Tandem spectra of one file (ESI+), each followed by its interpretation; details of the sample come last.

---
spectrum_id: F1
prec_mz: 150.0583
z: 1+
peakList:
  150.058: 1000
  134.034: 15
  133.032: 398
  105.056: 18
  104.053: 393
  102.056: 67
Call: Composition C5H12NO2S+; not identified further. Eluted at 22 s.
Fragment ions: 150.058 C5H12NO2S+ (precursor); 133.032 C5H9O2S+ loss of NH3; 104.053 C4H10NS+ loss of CH2O2; 102.056 C4H8NO2+ loss of CH4S

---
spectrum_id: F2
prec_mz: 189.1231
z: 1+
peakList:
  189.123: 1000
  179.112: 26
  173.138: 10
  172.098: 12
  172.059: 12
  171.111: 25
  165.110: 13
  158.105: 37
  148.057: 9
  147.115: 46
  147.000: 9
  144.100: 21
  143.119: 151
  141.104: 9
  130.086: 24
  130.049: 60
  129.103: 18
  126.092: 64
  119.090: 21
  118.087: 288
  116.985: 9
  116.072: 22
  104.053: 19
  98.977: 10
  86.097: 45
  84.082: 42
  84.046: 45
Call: C8H17N2O3+; most likely C8H16N2O3 as [M+H]+. No structure assigned. Eluted at 23 s.
Fragment ions: 189.123 C8H17N2O3+ (precursor); 172.098 C8H14NO3+ loss of NH3; 143.119 C7H15N2O+ loss of CH2O2; 130.086 C6H12NO2+ loss of C2H5NO; 130.049 C5H8NO3+ loss of C3H9N; 129.103 C6H13N2O+ loss of C2H4O2; 126.092 C7H12NO+ loss of CH5NO2; 118.087 C5H12NO2+ loss of C3H5NO; 86.097 C5H12N+
Candidates for C8H16N2O3 [M+H]+, with the chance of each: 13% Ala-Val, CC(N)C(=O)NC(C(=O)O)C(C)C; 11% 2-(3-aminopropanoylamino)-3-methylbutanoic acid, CC(C)C(NC(=O)CCN)C(=O)O; 3% N-alpha-acetyllysine, CC(=O)NC(CCCCN)C(=O)O; 73% not listed

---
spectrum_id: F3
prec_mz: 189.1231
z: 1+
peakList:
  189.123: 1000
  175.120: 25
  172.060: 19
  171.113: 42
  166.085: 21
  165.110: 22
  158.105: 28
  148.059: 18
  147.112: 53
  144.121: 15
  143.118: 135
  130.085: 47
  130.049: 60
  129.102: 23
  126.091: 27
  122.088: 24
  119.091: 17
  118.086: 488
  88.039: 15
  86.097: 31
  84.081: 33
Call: C8H17N2O3+; most likely C8H16N2O3 as [M+H]+. No structure assigned. Eluted at 24 s.
Fragment ions: 189.123 C8H17N2O3+ (precursor); 171.113 C8H15N2O2+ loss of H2O; 147.112 C6H15N2O2+ loss of C2H2O; 143.118 C7H15N2O+ loss of CH2O2; 130.049 C5H8NO3+ loss of C3H9N; 129.102 C6H13N2O+ loss of C2H4O2; 126.091 C7H12NO+ loss of CH5NO2; 118.086 C5H12NO2+ loss of C3H5NO; 86.097 C5H12N+; 84.081 C5H10N+
Candidates for C8H16N2O3 [M+H]+, with the chance of each: 13% Ala-Val, CC(N)C(=O)NC(C(=O)O)C(C)C; 11% 2-(3-aminopropanoylamino)-3-methylbutanoic acid, CC(C)C(NC(=O)CCN)C(=O)O; 3% N-alpha-acetyllysine, CC(=O)NC(CCCCN)C(=O)O; 73% not listed

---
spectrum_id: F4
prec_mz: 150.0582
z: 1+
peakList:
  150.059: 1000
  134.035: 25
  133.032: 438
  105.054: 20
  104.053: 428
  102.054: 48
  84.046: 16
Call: Composition C5H12NO2S+; not identified further. Eluted at 24 s.
Fragment ions: 150.059 C5H12NO2S+ (precursor); 133.032 C5H9O2S+ loss of NH3; 104.053 C4H10NS+ loss of CH2O2

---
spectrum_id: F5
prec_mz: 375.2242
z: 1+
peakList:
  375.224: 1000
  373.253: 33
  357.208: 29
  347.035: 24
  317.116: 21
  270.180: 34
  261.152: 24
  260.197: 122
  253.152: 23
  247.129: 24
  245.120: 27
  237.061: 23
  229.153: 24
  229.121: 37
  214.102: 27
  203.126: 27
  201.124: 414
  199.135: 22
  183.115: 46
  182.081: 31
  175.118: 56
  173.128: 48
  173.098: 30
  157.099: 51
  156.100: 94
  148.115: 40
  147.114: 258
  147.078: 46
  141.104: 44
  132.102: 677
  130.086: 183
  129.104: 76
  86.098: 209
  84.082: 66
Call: C16H31N4O6+; most likely C16H30N4O6 as [M+H]+. No structure assigned. Class: Polypeptides. Eluted at 35 s.
Fragment ions: 375.224 C16H31N4O6+ (precursor); 270.180 C13H24N3O3+; 260.197 C12H26N3O3+; 201.124 C9H17N2O3+; 182.081 C9H12NO3+; 173.128 C8H17N2O2+; 147.114 C6H15N2O2+; 132.102 C6H14NO2+; 130.086 C6H12NO2+

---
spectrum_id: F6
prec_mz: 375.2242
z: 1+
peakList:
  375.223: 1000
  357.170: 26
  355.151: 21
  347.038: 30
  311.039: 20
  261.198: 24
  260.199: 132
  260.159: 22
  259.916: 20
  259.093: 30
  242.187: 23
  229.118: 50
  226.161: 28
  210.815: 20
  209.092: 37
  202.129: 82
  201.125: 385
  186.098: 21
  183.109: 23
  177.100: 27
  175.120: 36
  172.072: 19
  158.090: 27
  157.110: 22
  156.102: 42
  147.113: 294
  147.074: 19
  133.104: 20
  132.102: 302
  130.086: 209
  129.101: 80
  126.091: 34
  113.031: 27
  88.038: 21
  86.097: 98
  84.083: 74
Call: C16H31N4O6+; most likely C16H30N4O6 as [M+H]+. No structure assigned. Eluted at 38 s.
Fragment ions: 375.223 C16H31N4O6+ (precursor); 259.093 C10H15N2O6+; 242.187 C12H24N3O2+; 201.125 C9H17N2O3+; 183.109 C4H15N4O4+; 175.120 C6H15N4O2+; 172.072 C6H10N3O3+; 156.102 C8H14NO2+; 147.113 C6H15N2O2+; 132.102 C6H14NO2+; 130.086 C6H12NO2+; 126.091 C7H12NO+; 86.097 C5H12N+

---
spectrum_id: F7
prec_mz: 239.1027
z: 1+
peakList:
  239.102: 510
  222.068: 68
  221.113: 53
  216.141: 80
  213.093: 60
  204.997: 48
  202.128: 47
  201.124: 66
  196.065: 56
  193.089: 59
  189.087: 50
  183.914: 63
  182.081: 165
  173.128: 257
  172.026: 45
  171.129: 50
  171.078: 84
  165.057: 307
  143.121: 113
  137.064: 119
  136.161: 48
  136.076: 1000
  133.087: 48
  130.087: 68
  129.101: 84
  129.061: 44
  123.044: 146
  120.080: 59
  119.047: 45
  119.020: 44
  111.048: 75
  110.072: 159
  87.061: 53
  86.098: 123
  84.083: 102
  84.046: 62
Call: Composition C11H15N2O4+; not identified further. Class: Carboxylic acids and derivatives. Eluted at 52 s.
Fragment ions: 239.102 C11H15N2O4+ (precursor); 189.087 C7H13N2O4+ loss of C4H2; 182.081 C9H12NO3+ loss of C2H3NO; 171.078 C7H11N2O3+ loss of C4H4O; 136.076 C8H10NO+; 130.087 C6H12NO2+; 123.044 C7H7O2+; 120.080 C8H10N+
Candidates for C11H14N2O4 [M+H]+, with the chance of each: 26% Gly-Tyr, NCC(=O)NC(Cc1ccc(O)cc1)C(=O)O; 74% not listed

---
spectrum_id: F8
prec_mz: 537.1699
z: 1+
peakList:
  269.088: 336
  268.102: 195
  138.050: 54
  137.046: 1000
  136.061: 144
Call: Composition C20H25N8O10+; not identified further. Eluted at 63 s.
Fragment ions: 268.102 C9H18NO8+; 137.046 C5H5N4O+
Candidates for C10H12N4O5 [2M+H]+, with the chance of each: 30% Inosine, O=c1nc[nH]c2c1ncn2C1OC(CO)C(O)C1O; 70% not listed

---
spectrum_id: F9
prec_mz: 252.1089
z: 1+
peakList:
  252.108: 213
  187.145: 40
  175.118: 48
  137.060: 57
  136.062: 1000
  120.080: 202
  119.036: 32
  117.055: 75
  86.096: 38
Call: C10H14N5O3+; most likely C10H13N5O3 as [M+H]+. No structure assigned. Eluted at 67 s.
Fragment ions: 252.108 C10H14N5O3+ (precursor); 136.062 C5H6N5+; 120.080 C8H10N+; 117.055 C5H9O3+
Candidates for C10H13N5O3 [M+H]+, with the chance of each: 30% cordycepin, Nc1ncnc2c1ncn2C1OC(CO)CC1O; 6% Deoxyadenosine, Nc1ncnc2c1ncn2C1CC(O)C(CO)O1; 4% 5'-deoxyadenosine, CC1OC(n2cnc3c(N)ncnc32)C(O)C1O; 60% not listed

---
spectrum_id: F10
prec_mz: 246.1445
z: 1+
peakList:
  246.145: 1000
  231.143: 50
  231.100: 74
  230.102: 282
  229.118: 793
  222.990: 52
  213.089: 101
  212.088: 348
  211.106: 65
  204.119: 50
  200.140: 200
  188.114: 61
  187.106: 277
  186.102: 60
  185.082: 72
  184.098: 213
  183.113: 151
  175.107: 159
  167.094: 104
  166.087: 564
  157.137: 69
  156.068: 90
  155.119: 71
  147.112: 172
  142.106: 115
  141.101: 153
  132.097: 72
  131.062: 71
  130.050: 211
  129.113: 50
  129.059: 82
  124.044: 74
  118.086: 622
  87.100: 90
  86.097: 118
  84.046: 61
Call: C10H20N3O4+; most likely C10H19N3O4 as [M+H]+. No structure assigned. Eluted at 69 s.
Fragment ions: 246.145 C10H20N3O4+ (precursor); 229.118 C10H17N2O4+ loss of NH3; 200.140 C9H18N3O2+ loss of CH2O2; 183.113 C9H15N2O2+ loss of CH5NO2; 167.094 C9H13NO2+•; 166.087 C9H12NO2+ loss of CH8N2O2; 156.068 C10H8N2+•; 155.119 C8H15N2O+ loss of C2H5NO3; 130.050 C5H8NO3+; 118.086 C5H12NO2+; 86.097 C5H12N+
Candidates for C10H19N3O4 [M+H]+, with the chance of each: 11% Asparaginyl-Isoleucine, CCC(C)C(NC(=O)C(N)CC(N)=O)C(=O)O; 4% Asn-Leu, CC(C)CC(NC(=O)C(N)CC(N)=O)C(=O)O; 85% not listed

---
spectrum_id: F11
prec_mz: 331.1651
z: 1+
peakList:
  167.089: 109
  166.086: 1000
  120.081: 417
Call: Composition C18H23N2O4+; not identified further. Class: Carboxylic acids and derivatives. Eluted at 69 s.
Fragment ions: 166.086 C9H12NO2+; 120.081 C8H10N+

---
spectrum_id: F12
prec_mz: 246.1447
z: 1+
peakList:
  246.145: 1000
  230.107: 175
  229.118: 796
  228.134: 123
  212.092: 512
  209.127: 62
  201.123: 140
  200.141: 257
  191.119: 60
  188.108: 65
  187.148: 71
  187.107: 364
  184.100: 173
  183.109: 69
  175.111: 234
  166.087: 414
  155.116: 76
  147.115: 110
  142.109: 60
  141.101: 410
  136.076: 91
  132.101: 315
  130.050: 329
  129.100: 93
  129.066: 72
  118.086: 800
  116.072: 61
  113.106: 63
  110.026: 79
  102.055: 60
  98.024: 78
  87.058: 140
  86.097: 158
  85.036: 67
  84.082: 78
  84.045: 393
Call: C10H20N3O4+; most likely C10H19N3O4 as [M+H]+. No structure assigned. Eluted at 69 s.
Fragment ions: 246.145 C10H20N3O4+ (precursor); 229.118 C10H17N2O4+ loss of NH3; 228.134 C10H18N3O3+ loss of H2O; 201.123 C9H17N2O3+ loss of CH3NO; 175.111 C10H13N3+•; 166.087 C9H12NO2+ loss of CH8N2O2; 136.076 C8H10NO+; 130.050 C5H8NO3+; 129.066 C5H9N2O2+; 118.086 C5H12NO2+; 102.055 C4H8NO2+; 98.024 C4H4NO2+; 86.097 C5H12N+; 84.045 C4H6NO+
Candidates for C10H19N3O4 [M+H]+, with the chance of each: 11% Asparaginyl-Isoleucine, CCC(C)C(NC(=O)C(N)CC(N)=O)C(=O)O; 4% Asn-Leu, CC(C)CC(NC(=O)C(N)CC(N)=O)C(=O)O; 85% not listed

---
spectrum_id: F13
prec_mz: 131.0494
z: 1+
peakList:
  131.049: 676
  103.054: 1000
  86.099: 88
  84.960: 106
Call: Composition C9H7O+; not identified further. Eluted at 73 s.
Fragment ions: 131.049 C9H7O+ (precursor); 103.054 C8H7+ loss of CO
Candidates for C9H8O2 [M+H-H2O]+, with the chance of each: 30% Cinnamic acid, O=C(O)C=Cc1ccccc1; 70% not listed

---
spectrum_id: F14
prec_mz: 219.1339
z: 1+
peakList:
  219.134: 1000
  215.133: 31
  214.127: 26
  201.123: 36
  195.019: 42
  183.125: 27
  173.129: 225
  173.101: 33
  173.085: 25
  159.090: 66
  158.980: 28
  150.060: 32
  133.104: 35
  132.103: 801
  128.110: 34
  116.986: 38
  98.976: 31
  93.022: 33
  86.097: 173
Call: C9H19N2O4+; most likely C9H18N2O4 as [M+H]+. No structure assigned. Eluted at 74 s.
Fragment ions: 219.134 C9H19N2O4+ (precursor); 201.123 C9H17N2O3+ loss of H2O; 173.129 C8H17N2O2+ loss of CH2O2; 132.103 C6H14NO2+ loss of C3H5NO2; 86.097 C5H12N+
Candidates for C9H18N2O4 [M+H]+, with the chance of each: 32% Serylleucine, CC(C)CC(NC(=O)C(N)CO)C(=O)O; 9% Ser-Ile, CCC(C)C(NC(=O)C(N)CO)C(=O)O; 59% not listed

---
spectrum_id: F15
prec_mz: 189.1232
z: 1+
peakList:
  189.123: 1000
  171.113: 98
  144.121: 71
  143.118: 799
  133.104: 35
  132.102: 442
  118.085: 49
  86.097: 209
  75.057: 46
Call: Composition C8H17N2O3+; not identified further. Eluted at 78 s.
Fragment ions: 189.123 C8H17N2O3+ (precursor); 171.113 C8H15N2O2+ loss of H2O; 143.118 C7H15N2O+ loss of CH2O2; 132.102 C6H14NO2+ loss of C2H3NO; 86.097 C5H12N+

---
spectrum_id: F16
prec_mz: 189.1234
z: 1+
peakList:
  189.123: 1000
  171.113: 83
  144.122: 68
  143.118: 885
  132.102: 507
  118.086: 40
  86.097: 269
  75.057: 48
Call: Composition C8H17N2O3+; not identified further. Eluted at 80 s.
Fragment ions: 189.123 C8H17N2O3+ (precursor); 171.113 C8H15N2O2+ loss of H2O; 143.118 C7H15N2O+ loss of CH2O2; 132.102 C6H14NO2+ loss of C2H3NO; 118.086 C5H12NO2+ loss of C3H5NO; 86.097 C5H12N+

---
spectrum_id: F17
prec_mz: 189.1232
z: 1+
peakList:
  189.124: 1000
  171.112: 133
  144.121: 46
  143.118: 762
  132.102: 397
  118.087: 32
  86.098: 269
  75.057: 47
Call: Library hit: Gly-Leu; C8H16N2O3; [M+H]+; CC(C)CC(NC(=O)CN)C(=O)O. The spectrum does not separate it from Gly-Ile (CCC(C)C(N=C(O)CN)C(=O)O). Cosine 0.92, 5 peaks. Eluted at 81 s.
Fragment ions: 189.124 C8H17N2O3+ (precursor); 143.118 C7H15N2O+ loss of CH2O2; 132.102 C6H14NO2+ loss of C2H3NO; 86.098 C5H12N+

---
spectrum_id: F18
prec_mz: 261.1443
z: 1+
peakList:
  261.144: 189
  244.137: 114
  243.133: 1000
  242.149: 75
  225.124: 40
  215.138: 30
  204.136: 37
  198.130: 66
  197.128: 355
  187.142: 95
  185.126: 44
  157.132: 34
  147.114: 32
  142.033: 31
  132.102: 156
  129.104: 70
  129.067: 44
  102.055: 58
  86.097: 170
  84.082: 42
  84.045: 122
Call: C11H21N2O5+; most likely C11H20N2O5 as [M+H]+. No structure assigned. Eluted at 87 s.
Fragment ions: 261.144 C11H21N2O5+ (precursor); 243.133 C11H19N2O4+ loss of H2O; 225.124 C11H17N2O3+ loss of 2 H2O; 197.128 C10H17N2O2+ loss of CH2O2 + H2O; 132.102 C6H14NO2+; 129.067 C5H9N2O2+; 102.055 C4H8NO2+; 86.097 C5H12N+; 84.045 C4H6NO+
Candidates for C11H20N2O5 [M+H]+, with the chance of each: 17% Glu-Leu, CC(C)CC(NC(=O)C(N)CCC(=O)O)C(=O)O; 14% glutamylisoleucine, CCC(C)C(NC(=O)C(N)CCC(=O)O)C(=O)O; 5% gamma-Glutamylleucine, CC(C)CC(NC(=O)CCC(N)C(=O)O)C(=O)O; 64% not listed

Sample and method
Source: Mus musculus
Instrument: maXis
Preparation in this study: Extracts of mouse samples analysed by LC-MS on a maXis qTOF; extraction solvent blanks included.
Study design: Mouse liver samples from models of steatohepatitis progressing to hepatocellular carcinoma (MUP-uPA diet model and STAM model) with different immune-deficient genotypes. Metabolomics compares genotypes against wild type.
Genotype: wild type
Model: MUP-uPA
Project: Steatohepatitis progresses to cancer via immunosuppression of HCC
Keywords: HCC, NAFLD, NASH
MassIVE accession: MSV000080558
